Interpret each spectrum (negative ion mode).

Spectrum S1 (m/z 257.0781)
80.0504: I = 10 "C5H6N-"
96.0453: I = 13 "C5H6NO-"
116.9282: I = 14
124.0402: I = 100 "C6H6NO2-"
125.0354: I = 61 "C5H5N2O2-"
144.9591: I = 10
167.0459: I = 71 "C7H7N2O3-"
219.8452: I = 13
221.8421: I = 27
257.0777: I = 40 "C10H13N2O6- (precursor)"
Call: Tentative: 5-Methyluridine (C10H14N2O6, [M-H]-), Cc1cn(C2OC(CO)C(O)C2O)c(=O)[nH]c1=O, or a close isomer. Belongs to Nucleosides, nucleotides, and analogues / Pyrimidine nucleosides. Energy setting: 25.

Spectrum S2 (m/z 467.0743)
57.9751: I = 2 "CNS-"
263.0072: I = 1 "C5H11O10S-"
286.9689: I = 2
320.8856: I = 2
330.9955: I = 7
376.8168: I = 1
380.0412: I = 5 "C14H15NNaO8S-"
398.9819: I = 2
399.8710: I = 2
467.0733: I = 100 "C17H20N2NaO10S- (precursor)"
Call: The ion is C17H20N2NaO10S-. Class: Carboxylic acids and derivatives. This ion alone may not settle the call. Energy setting: 10.

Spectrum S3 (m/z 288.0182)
100.9338: I = 5
116.9287: I = 17
198.0224: I = 11 "C8H8NO3S-"
208.0072: I = 24 "C9H6NO3S-"
210.9940: I = 5
239.9966: I = 10 "C9H6NO5S-"
242.0122: I = 100 "C9H8NO5S-"
243.0151: I = 9
251.9970: I = 6 "C10H6NO5S-"
288.0181: I = 5 "C10H10NO7S- (precursor)"
Call: The ion is best explained as C10H10NO7S-. Energy setting: 25.

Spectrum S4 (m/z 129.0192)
57.0341: I = 2
58.0294: I = 2
83.9306: I = 18
84.9384: I = 8
84.9845: I = 3
85.0292: I = 100 "C4H5O2-"
86.0323: I = 2
88.0399: I = 2
90.9038: I = 3
99.9254: I = 5
Call: Ion C5H5O4-, likely [M-H]- of C5H6O4; structure open. Energy setting: 50.
Chance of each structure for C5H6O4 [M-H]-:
- Itaconic acid, C=C(CC(=O)O)C(=O)O (0.38)
- O=C1CCC(C(=O)O)O1 (0.07)
- 3-hydroxy-4-oxopent-2-enoic acid, CC(=O)C(O)=CC(=O)O (0.07)
- not listed (0.48)

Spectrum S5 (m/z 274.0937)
58.0299: I = 5 "C2H4NO-"
71.0140: I = 7 "C3H3O2-"
89.0246: I = 100 "C3H5O3-"
96.9602: I = 10
100.0404: I = 8 "C4H6NO2-"
142.0507: I = 5 "C6H8NO3-"
179.8404: I = 6
202.0720: I = 10 "C8H12NO5-"
232.0828: I = 9 "C9H14NO6-"
274.0932: I = 37 "C11H16NO7- (precursor)"
Call: Ion C11H16NO7-, likely [M-H]- of C11H17NO7; structure open. Energy setting: 30.
Chance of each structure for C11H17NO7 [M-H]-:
- CC(O)=NC1C2OCC(O2)C(O)C1OC(C)C(=O)O (0.43)
- CC(=O)NC1C2COC(O2)C(O)C1OC(C)C(=O)O (0.06)
- not listed (0.51)

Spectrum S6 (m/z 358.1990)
83.0506: I = 10 "C5H7O-"
96.9604: I = 8
212.1407: I = 9 "C10H18N3O2-"
230.1512: I = 40 "C10H20N3O3-"
231.1550: I = 3
256.1304: I = 3 "C11H18N3O4-"
322.1773: I = 3 "C16H24N3O4-"
340.1879: I = 22 "C16H26N3O5-"
341.1914: I = 3
358.1983: I = 100 "C16H28N3O6- (precursor)"
Call: Ion C16H28N3O6-, likely [M-H]- of C16H29N3O6; structure open. Energy setting: 30.

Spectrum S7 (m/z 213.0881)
97.0404: I = 3
124.0765: I = 4 "C7H10NO-"
125.8728: I = 32
126.0432: I = 8
126.0919: I = 2
142.0505: I = 3
151.0872: I = 2
169.0979: I = 100 "C8H13N2O2-"
170.1014: I = 6
213.0878: I = 48 "C9H13N2O4- (precursor)"
Call: Ion C9H13N2O4-, likely [M-H]- of C9H14N2O4; structure open. Energy setting: 20.
Chance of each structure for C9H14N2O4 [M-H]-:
- Cairomycin A, CC(C)C1NC(=O)C(CC(=O)O)NC1=O (0.36)
- 3-(5-ethyl-3,6-dioxopiperazin-2-yl)propanoic acid, CCC1NC(=O)C(CCC(=O)O)NC1=O (0.04)
- CC1NC(=O)C(CCCC(=O)O)NC1=O (in silico) (0.03)
- not listed (0.57)

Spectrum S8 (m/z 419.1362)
171.0561: I = 22 "C10H7N2O-"
203.0823: I = 26 "C11H11N2O2-"
259.0874: I = 39 "C17H11N2O-"
273.1031: I = 18 "C18H13N2O-"
288.1139: I = 22 "C18H14N3O-"
289.1217: I = 39 "C18H15N3O-•"
333.1115: I = 100
334.1161: I = 20
375.1459: I = 63 "C21H19N4O3-"
419.1347: I = 27 "C22H19N4O5- (precursor)"
Call: Ion C22H19N4O5-, likely [M-H]- of C22H20N4O5; structure open. Energy setting: 25.

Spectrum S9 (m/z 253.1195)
89.0242: I = 2 "C3H5O3-"
94.0297: I = 6 "C5H4NO-"
116.9282: I = 1
124.0402: I = 33 "C6H6NO2-"
125.0434: I = 2
128.0714: I = 3 "C6H10NO2-"
218.1030: I = 1
223.1085: I = 9 "C11H15N2O3-"
224.1119: I = 1
253.1191: I = 100 "C12H17N2O4- (precursor)"
Call: Ion C12H17N2O4-, likely [M-H]- of C12H18N2O4; structure open. Energy setting: 20.
Chance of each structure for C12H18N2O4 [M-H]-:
- pyrraline, NC(CCCCn1c(C=O)ccc1CO)C(=O)O (0.23)
- Pyridosine, Cc1cc(=O)c(O)cn1CCCCC(N)C(=O)O (0.06)
- NC(CCCC[n+]1cc([O-])cc(CO)c1)C(=O)O (0.03)
- CCCCC(Nn1c(C=O)ccc1CO)C(=O)O (0.03)
- not listed (0.65)

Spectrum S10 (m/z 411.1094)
84.0447: I = 3
116.9278: I = 5
128.0345: I = 36 "C5H6NO3-"
129.0380: I = 2
134.0464: I = 100
135.0494: I = 4
171.9454: I = 2
174.9550: I = 1
231.9673: I = 2
411.1080: I = 5 "C15H19N6O6S- (precursor)"
Call: Ion C15H19N6O6S-, likely [M-H]- of C15H20N6O6S; structure open. Class: 5'-deoxyribonucleosides. Energy setting: 25.

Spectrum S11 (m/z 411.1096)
84.0448: I = 3
116.9278: I = 4
128.0346: I = 20 "C5H6NO3-"
134.0465: I = 100
135.0496: I = 4
171.9457: I = 1
174.9552: I = 1
206.8970: I = 1
231.9668: I = 1
Call: Ion C15H19N6O6S-, likely [M-H]- of C15H20N6O6S; structure open. Energy setting: 30.

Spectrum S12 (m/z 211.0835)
97.0403: I = 5 "C4H5N2O-"
142.9659: I = 1
144.0663: I = 2 "C6H10NO3-"
154.0618: I = 2 "C6H8N3O2-"
164.9446: I = 1
168.0649: I = 7 "C6H8N4O2-•"
182.9551: I = 1
183.0884: I = 9 "C7H11N4O2-"
193.0728: I = 2 "C8H9N4O2-"
211.0833: I = 100 "C8H11N4O3- (precursor)"
Call: Ion C8H11N4O3-, likely [M-H]- of C8H12N4O3; structure open. Energy setting: 20.
Chance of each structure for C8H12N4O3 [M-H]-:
- CN(C=O)c1c(N)n(C)c(=O)n(C)c1=O (0.30)
- 8-hydroxy-1,3,7-trimethyl-8,9-dihydropurine-2,6-dione, CN1c2c(n(C)c(=O)n(C)c2=O)NC1O (0.04)
- not listed (0.66)

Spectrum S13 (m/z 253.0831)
89.0242: I = 9 "C3H5O3-"
116.9282: I = 7
124.0397: I = 2
126.9043: I = 3
127.0510: I = 8 "C5H7N2O2-"
138.8903: I = 2
145.0616: I = 100 "C5H9N2O3-"
146.0648: I = 4
210.9810: I = 1
253.0829: I = 9 "C11H13N2O5- (precursor)"
Call: Ion C11H13N2O5-, likely [M-H]- of C11H14N2O5; structure open. Energy setting: 20.
Chance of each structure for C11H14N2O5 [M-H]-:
- 5-amino-2-[[2-(furan-2-yl)acetyl]amino]-5-oxopentanoic acid, NC(=O)CCC(NC(=O)Cc1ccco1)C(=O)O (in silico) (0.16)
- NC(CCC(=O)NC1CC(=O)C=CC1=O)C(=O)O (in silico) (0.03)
- not listed (0.81)

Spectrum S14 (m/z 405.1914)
130.0866: I = 2
201.0375: I = 2
203.0820: I = 1
238.1195: I = 4 "C11H16N3O3-"
369.2139: I = 100 "C17H29N4O5-"
370.2171: I = 13
Call: Ion C17H30ClN4O5-, likely [M+Cl]- of C17H30N4O5; structure open. Energy setting: 20.

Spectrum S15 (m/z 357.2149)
86.0251: I = 14 "C3H4NO2-"
168.1144: I = 17 "C8H14N3O-"
169.0985: I = 6 "C8H13N2O2-"
170.0824: I = 7 "C8H12NO3-"
186.1251: I = 16 "C8H16N3O2-"
194.0938: I = 10 "C9H12N3O2-"
230.1512: I = 61 "C10H20N3O3-"
339.2038: I = 100 "C16H27N4O4-"
340.2074: I = 16
357.2143: I = 21 "C16H29N4O5- (precursor)"
Call: Ion C16H29N4O5-, likely [M-H]- of C16H30N4O5; structure open. Energy setting: 30.

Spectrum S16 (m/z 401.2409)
86.0252: I = 3 "C3H4NO2-"
170.0827: I = 4 "C8H12NO3-"
187.1091: I = 2 "C8H15N2O3-"
230.1513: I = 17 "C10H20N3O3-"
256.1305: I = 5 "C11H18N3O4-"
340.1880: I = 14 "C16H26N3O5-"
341.1914: I = 2
381.2144: I = 3
383.2301: I = 4 "C18H31N4O5-"
401.2403: I = 100 "C18H33N4O6- (precursor)"
Call: Ion C18H33N4O6-, likely [M-H]- of C18H34N4O6; structure open. Energy setting: 25.
Chance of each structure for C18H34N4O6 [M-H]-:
- O=C(CCCCC(=O)NCCNC(=O)CCCCC(=O)NCCO)NCCO (in silico) (0.17)
- not listed (0.83)

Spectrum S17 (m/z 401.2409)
83.0506: I = 6 "C5H7O-"
86.0251: I = 15 "C3H4NO2-"
170.0825: I = 14 "C8H12NO3-"
187.1091: I = 10 "C8H15N2O3-"
230.1512: I = 69 "C10H20N3O3-"
256.1305: I = 12 "C11H18N3O4-"
340.1879: I = 31 "C16H26N3O5-"
381.2144: I = 8
383.2301: I = 8 "C18H31N4O5-"
401.2403: I = 100 "C18H33N4O6- (precursor)"
Call: Ion C18H33N4O6-, likely [M-H]- of C18H34N4O6; structure open. Energy setting: 30.
Chance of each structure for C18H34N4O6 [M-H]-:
- O=C(CCCCC(=O)NCCNC(=O)CCCCC(=O)NCCO)NCCO (in silico) (0.17)
- not listed (0.83)

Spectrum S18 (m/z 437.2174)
83.0507: I = 70 "C5H7O-"
85.0412: I = 12 "C3H5N2O-"
86.0252: I = 41 "C3H4NO2-"
169.0986: I = 37 "C8H13N2O2-"
170.0824: I = 8 "C8H12NO3-"
187.1092: I = 19 "C8H15N2O3-"
210.1251: I = 23 "C10H16N3O2-"
212.1408: I = 17 "C10H18N3O2-"
230.1513: I = 100 "C10H20N3O3-"
340.1880: I = 7
Call: The ion is C18H34ClN4O6-. This ion alone may not settle the call. Energy setting: 50.

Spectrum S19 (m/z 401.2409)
170.0826: I = 1 "C8H12NO3-"
230.1513: I = 3 "C10H20N3O3-"
256.1304: I = 1 "C11H18N3O4-"
340.1879: I = 5 "C16H26N3O5-"
341.1914: I = 1
381.2142: I = 1
383.2300: I = 1 "C18H31N4O5-"
401.2402: I = 100 "C18H33N4O6- (precursor)"
Call: Ion C18H33N4O6-, likely [M-H]- of C18H34N4O6; structure open. Energy setting: 20.
Chance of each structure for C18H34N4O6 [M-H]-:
- O=C(CCCCC(=O)NCCNC(=O)CCCCC(=O)NCCO)NCCO (in silico) (0.17)
- not listed (0.83)

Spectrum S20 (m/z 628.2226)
211.0357: I = 56 "C8H7N2O5-"
229.0463: I = 15 "C8H9N2O6-"
265.1302: I = 8 "C12H17N4O3-"
283.1409: I = 100 "C12H19N4O4-"
308.0520: I = 22
380.1571: I = 100
381.1613: I = 10
398.1677: I = 20
496.1677: I = 11 "C20H26N5O10-"
610.2106: I = 19 "C24H32N7O12-"
Call: Ion C24H34N7O13-, likely [M-H]- of C24H35N7O13; structure open. Energy setting: 25.

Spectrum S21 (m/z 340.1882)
81.0349: I = 19 "C5H5O-"
83.0506: I = 100 "C5H7O-"
84.0540: I = 4
100.0771: I = 9 "C5H10NO-"
126.0563: I = 5 "C6H8NO2-"
151.0879: I = 4
186.1613: I = 11 "C9H20N3O-"
212.1406: I = 27 "C10H18N3O2-"
213.1248: I = 5 "C10H17N2O3-"
230.1511: I = 31 "C10H20N3O3-"
Call: Level 4: C16H27N3O5 | [M-H]-. Energy setting: 50.

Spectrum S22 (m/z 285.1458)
151.9230: I = 9
170.1184: I = 56 "C9H16NO2-"
180.1391: I = 36 "C11H18NO-"
182.1183: I = 6 "C10H16NO2-"
198.1497: I = 33 "C11H20NO2-"
224.1290: I = 45 "C12H18NO3-"
241.1555: I = 100 "C12H21N2O3-"
242.1592: I = 10
250.1081: I = 7 "C13H16NO4-"
285.1455: I = 7 "C13H21N2O5- (precursor)"
Call: Ion C13H21N2O5-, likely [M-H]- of C13H22N2O5; structure open. Class: Carboxylic acids and derivatives. Energy setting: 25.

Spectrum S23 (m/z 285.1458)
151.9230: I = 10
170.1184: I = 100 "C9H16NO2-"
171.1218: I = 7
180.1392: I = 39 "C11H18NO-"
182.1185: I = 17 "C10H16NO2-"
197.1181: I = 14 "C11H17O3-"
198.1497: I = 45 "C11H20NO2-"
206.1184: I = 9 "C12H16NO2-"
224.1290: I = 57 "C12H18NO3-"
241.1555: I = 55 "C12H21N2O3-"
Call: Ion C13H21N2O5-, likely [M-H]- of C13H22N2O5; structure open. Class: Carboxylic acids and derivatives. Energy setting: 30.

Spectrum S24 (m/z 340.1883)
83.0506: I = 4 "C5H7O-"
115.0403: I = 1 "C5H7O3-"
187.1087: I = 2 "C8H15N2O3-"
212.1406: I = 3 "C10H18N3O2-"
230.1512: I = 4 "C10H20N3O3-"
238.1199: I = 2 "C11H16N3O3-"
256.1300: I = 1 "C11H18N3O4-"
296.1979: I = 1 "C15H26N3O3-"
322.1772: I = 1 "C16H24N3O4-"
340.1877: I = 100 "C16H26N3O5- (precursor)"
Call: The ion is C16H26N3O5-. This ion alone may not settle the call. Energy setting: 25.

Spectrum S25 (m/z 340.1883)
83.0504: I = 1 "C5H7O-"
115.0402: I = 1 "C5H7O3-"
212.1402: I = 1 "C10H18N3O2-"
230.1510: I = 2 "C10H20N3O3-"
267.8926: I = 1
322.1772: I = 1 "C16H24N3O4-"
340.1877: I = 100 "C16H26N3O5- (precursor)"
Call: The ion is C16H26N3O5-. This ion alone may not settle the call. Energy setting: 20.

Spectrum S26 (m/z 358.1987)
83.0506: I = 8 "C5H7O-"
86.0251: I = 2 "C3H4NO2-"
169.0986: I = 3 "C8H13N2O2-"
170.0826: I = 2 "C8H12NO3-"
187.1091: I = 23 "C8H15N2O3-"
213.0881: I = 2 "C9H13N2O4-"
230.1513: I = 3 "C10H20N3O3-"
297.1458: I = 13 "C14H21N2O5-"
340.1879: I = 5 "C16H26N3O5-"
358.1983: I = 100 "C16H28N3O6- (precursor)"
Call: The ion is C16H28N3O6-. Energy setting: 30.

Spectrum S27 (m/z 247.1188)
72.9926: I = 3
75.0085: I = 100 "C2H3O3-"
116.9281: I = 5
122.9584: I = 1
135.0806: I = 1
153.0916: I = 2
172.8853: I = 2
Call: Ion C11H19O6-, likely [M-H]- of C11H20O6; structure open. Energy setting: 50.
Chance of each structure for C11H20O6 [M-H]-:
- 2,3-dihydroxyundecanedioic acid, O=C(O)CCCCCCCC(O)C(O)C(=O)O (0.12)
- CCC(C)(C)C1OC(C(=O)O)C(O)C(O)C1O (0.06)
- 3,4,5-trihydroxy-6-pentan-2-yloxane-2-carboxylic acid, CCCC(C)C1OC(C(=O)O)C(O)C(O)C1O (0.03)
- not listed (0.79)

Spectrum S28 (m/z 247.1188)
72.9926: I = 1
75.0085: I = 100 "C2H3O3-"
76.0116: I = 1
116.9282: I = 4
117.9354: I = 1
150.9534: I = 2
153.0914: I = 2
172.8858: I = 1
200.8807: I = 1
247.1185: I = 49 "C11H19O6- (precursor)"
Call: Ion C11H19O6-, likely [M-H]- of C11H20O6; structure open. Energy setting: 30.
Chance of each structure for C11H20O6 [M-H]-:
- 2,3-dihydroxyundecanedioic acid, O=C(O)CCCCCCCC(O)C(O)C(=O)O (0.12)
- CCC(C)(C)C1OC(C(=O)O)C(O)C(O)C1O (0.06)
- 3,4,5-trihydroxy-6-pentan-2-yloxane-2-carboxylic acid, CCCC(C)C1OC(C(=O)O)C(O)C(O)C1O (0.03)
- not listed (0.79)

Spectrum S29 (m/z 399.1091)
309.1131: I = 1
335.0924: I = 3
353.1030: I = 100 "C20H17O6-"
354.1064: I = 13
Call: The ion is C21H19O8-. Energy setting: 30.

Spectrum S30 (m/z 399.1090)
353.1031: I = 100 "C20H17O6-"
354.1065: I = 13
399.1083: I = 11 "C21H19O8- (precursor)"
Call: The ion is C21H19O8-. Energy setting: 20.

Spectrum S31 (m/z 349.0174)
121.9918: I = 5 "C2H4NO3S-"
182.0282: I = 100 "C8H8NO2S-"
183.0316: I = 7
248.9236: I = 2
261.9852: I = 4 "C8H8NO5S2-"
269.0602: I = 8 "C11H13N2O4S-"
302.9352: I = 2
349.0172: I = 4 "C11H13N2O7S2- (precursor)"
Call: Ion C11H13N2O7S2-, likely [M-H]- of C11H14N2O7S2; structure open. Class: Carboxylic acids and derivatives. Energy setting: 25.
Chance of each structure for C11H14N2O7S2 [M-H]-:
- CC(=O)Nc1ccc(OS(=O)(=O)O)c(SCC(N)C(=O)O)c1 (in silico) (0.16)
- NC(CSC(Cc1ccc(OS(=O)(=O)O)cc1)=NO)C(=O)O (in silico) (0.03)
- not listed (0.81)

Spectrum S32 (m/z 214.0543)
73.9829: I = 14
118.0659: I = 12 "C8H8N-"
122.0972: I = 69 "C8H12N-"
123.1005: I = 5
124.0223: I = 24 "C6H6NS-"
125.8728: I = 6
129.0376: I = 7 "C6H9OS-"
152.0536: I = 100 "C8H10NS-"
153.0571: I = 8
214.0541: I = 4 "C9H12NO3S- (precursor)"
Call: Ion C9H12NO3S-, likely [M-H]- of C9H13NO3S; structure open. Energy setting: 25.
Chance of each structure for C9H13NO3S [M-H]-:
- CCCC1C=CC2COC(=O)N2S1=O (0.09)
- O=C(O)C1CS(=O)C2=C(CCCC2)N1 (in silico) (0.09)
- not listed (0.82)

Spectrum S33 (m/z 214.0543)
73.9829: I = 16
118.0659: I = 13 "C8H8N-"
122.0972: I = 100 "C8H12N-"
123.1005: I = 7
124.0223: I = 34 "C6H6NS-"
125.8728: I = 7
128.0536: I = 4
129.0376: I = 9 "C6H9OS-"
152.0536: I = 62 "C8H10NS-"
153.0571: I = 4
Call: Ion C9H12NO3S-, likely [M-H]- of C9H13NO3S; structure open. Energy setting: 30.
Chance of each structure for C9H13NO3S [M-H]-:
- CCCC1C=CC2COC(=O)N2S1=O (0.09)
- O=C(O)C1CS(=O)C2=C(CCCC2)N1 (in silico) (0.09)
- not listed (0.82)

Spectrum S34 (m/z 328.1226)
79.9571: I = 5
89.0239: I = 1
248.1654: I = 58 "C15H22NO2-"
249.1688: I = 6
255.2325: I = 1
328.1221: I = 100 "C15H22NO5S- (precursor)"
Call: Ion C15H22NO5S-, likely [M-H]- of C15H23NO5S; structure open. Class: Organic sulfuric acids and derivatives. Energy setting: 30.
Chance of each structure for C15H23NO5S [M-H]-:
- CN(C)CC1CCCCC1(O)c1cccc(OS(=O)(=O)O)c1 (0.18)
- CCCCCCCCNC(=O)c1ccc(OS(=O)(=O)O)cc1 (in silico) (0.07)
- not listed (0.75)

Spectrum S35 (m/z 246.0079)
79.9572: I = 1
124.0401: I = 1
166.0507: I = 100 "C8H8NO3-"
167.0348: I = 1
167.0541: I = 7
246.0075: I = 13 "C8H8NO6S- (precursor)"
Call: Ion C8H8NO6S-, likely [M-H]- of C8H9NO6S; structure open. Class: Organic sulfuric acids and derivatives. Energy setting: 25.

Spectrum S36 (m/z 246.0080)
79.9572: I = 1
116.9282: I = 2
164.0350: I = 1
166.0508: I = 100 "C8H8NO3-"
167.0346: I = 2
167.0542: I = 8
246.0075: I = 50 "C8H8NO6S- (precursor)"
Call: Ion C8H8NO6S-, likely [M-H]- of C8H9NO6S; structure open. Class: Organic sulfuric acids and derivatives. Energy setting: 20.

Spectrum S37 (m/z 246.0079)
79.9573: I = 1
116.9283: I = 1
124.0403: I = 5 "C6H6NO2-"
166.0508: I = 100 "C8H8NO3-"
167.0349: I = 1
167.0542: I = 7
246.0076: I = 3 "C8H8NO6S- (precursor)"
Call: Ion C8H8NO6S-, likely [M-H]- of C8H9NO6S; structure open. Class: Organic sulfuric acids and derivatives. Energy setting: 30.

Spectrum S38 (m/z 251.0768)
89.0239: I = 100 "C3H5O3-"
90.0269: I = 2
112.9845: I = 5
114.9889: I = 3
136.8934: I = 3
182.8963: I = 2
182.9157: I = 2
182.9446: I = 2
183.0269: I = 5
251.0755: I = 3 "C9H15O8- (precursor)"
Call: The ion is C9H15O8-. Energy setting: 10.

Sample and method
Study organism: Homo sapiens
Study: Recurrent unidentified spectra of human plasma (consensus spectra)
